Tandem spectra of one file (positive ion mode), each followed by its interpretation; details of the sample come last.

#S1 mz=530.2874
m/z=389.2685 intensity=100 ann=C24H37O4+ (C2H8NO4P lost)
m/z=530.2870 intensity=37 ann=precursor
m/z=103.0389 intensity=36 ann=C4H7O3+
m/z=91.0541 intensity=14 ann=C7H7+
m/z=67.0542 intensity=11 ann=C5H7+
m/z=157.0495 intensity=10 ann=C7H9O4+
m/z=95.0854 intensity=9 ann=C7H11+
m/z=119.0855 intensity=9 ann=C9H11+
m/z=79.0542 intensity=9 ann=C6H7+
m/z=57.0334 intensity=9 ann=C3H5O+
m/z=105.0698 intensity=9 ann=C8H9+
m/z=81.0698 intensity=8 ann=C6H9+
m/z=93.0697 intensity=8 ann=C7H9+
m/z=229.1297 intensity=8
m/z=229.1261 intensity=7
m/z=229.1337 intensity=7
m/z=229.1220 intensity=6
m/z=133.1012 intensity=5 ann=C10H13+
Which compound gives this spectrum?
Composition C26H45NO8P+; not identified further. Likely class: Glycerophospholipids. Collision energy 30.

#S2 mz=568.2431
m/z=568.2426 intensity=100 ann=precursor
m/z=229.1299 intensity=30
m/z=229.1347 intensity=22
m/z=229.1221 intensity=20
m/z=229.1256 intensity=20
m/z=229.1382 intensity=13
m/z=229.1407 intensity=9
m/z=229.1188 intensity=8
m/z=89.0596 intensity=6 ann=C4H9O2+
m/z=179.9821 intensity=6 ann=C2H8KNO4P+
m/z=551.4516 intensity=5
m/z=525.2006 intensity=5 ann=C24H39KO8P+ (C2H5N lost)
m/z=229.1151 intensity=5
m/z=551.3229 intensity=3
m/z=105.0698 intensity=3 ann=C8H9+
m/z=522.2323 intensity=3
m/z=551.3174 intensity=2
m/z=133.0859 intensity=2 ann=C6H13O3+
Identity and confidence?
Ion C26H44KNO8P+, likely [M+K]+ of C26H44NO8P; structure open. Likely class: Glycerophospholipids. Another ion of the same compound would help confirm this. Collision energy 30.

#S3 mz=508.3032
m/z=367.2841 intensity=100 ann=C22H39O4+ (C2H8NO4P lost)
m/z=508.3029 intensity=16 ann=precursor
m/z=69.0699 intensity=8 ann=C5H9+
m/z=229.1299 intensity=7
m/z=83.0854 intensity=6 ann=C6H11+
m/z=229.1242 intensity=6
m/z=229.1349 intensity=6
m/z=95.0854 intensity=6 ann=C7H11+
m/z=67.0542 intensity=5 ann=C5H7+
m/z=81.0698 intensity=5 ann=C6H9+
m/z=97.1011 intensity=4 ann=C7H13+
Best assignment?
Composition C24H47NO8P+; not identified further. Collision energy 30.

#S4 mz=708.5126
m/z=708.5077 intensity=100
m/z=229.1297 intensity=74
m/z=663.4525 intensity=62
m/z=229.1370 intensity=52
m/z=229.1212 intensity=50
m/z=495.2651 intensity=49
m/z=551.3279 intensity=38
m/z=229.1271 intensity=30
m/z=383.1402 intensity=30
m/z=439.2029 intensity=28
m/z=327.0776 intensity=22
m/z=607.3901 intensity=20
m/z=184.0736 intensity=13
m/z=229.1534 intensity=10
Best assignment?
No annotation. Collision energy 30.

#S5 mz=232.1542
m/z=85.0283 intensity=100 ann=C4H5O2+ (C7H17NO2 lost)
m/z=232.1543 intensity=70 ann=precursor
m/z=173.0808 intensity=12 ann=C8H13O4+ (C3H9N lost)
m/z=60.0807 intensity=9 ann=C3H10N+ (C8H12O4 lost)
Identity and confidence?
[M]+ of CAR 4:0, C11H22NO4; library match, given at the level the spectrum supports. Collision energy 30.

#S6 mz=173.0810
m/z=85.0283 intensity=100 ann=C4H5O2+ (C4H8O2 lost)
m/z=173.0789 intensity=18 ann=precursor
Which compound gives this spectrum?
Composition C8H13O4+; not identified further. May be an in-source fragment. Collision energy 30.

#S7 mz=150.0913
m/z=150.0914 intensity=100 ann=precursor
m/z=121.0645 intensity=15 ann=C8H9O+ (CH3N lost)
m/z=105.0698 intensity=13 ann=C8H9+ (CH3NO lost)
m/z=133.0643 intensity=7 ann=C9H9O+ (NH3 lost)
Identity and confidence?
Composition C9H12NO+; not identified further. Collision energy 30.

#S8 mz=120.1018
m/z=120.1019 intensity=100 ann=precursor
m/z=102.0913 intensity=26 ann=C5H12NO+ (H2O lost)
m/z=103.0540 intensity=2
Which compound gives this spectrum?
Composition C5H14NO2+; not identified further. Collision energy 30.
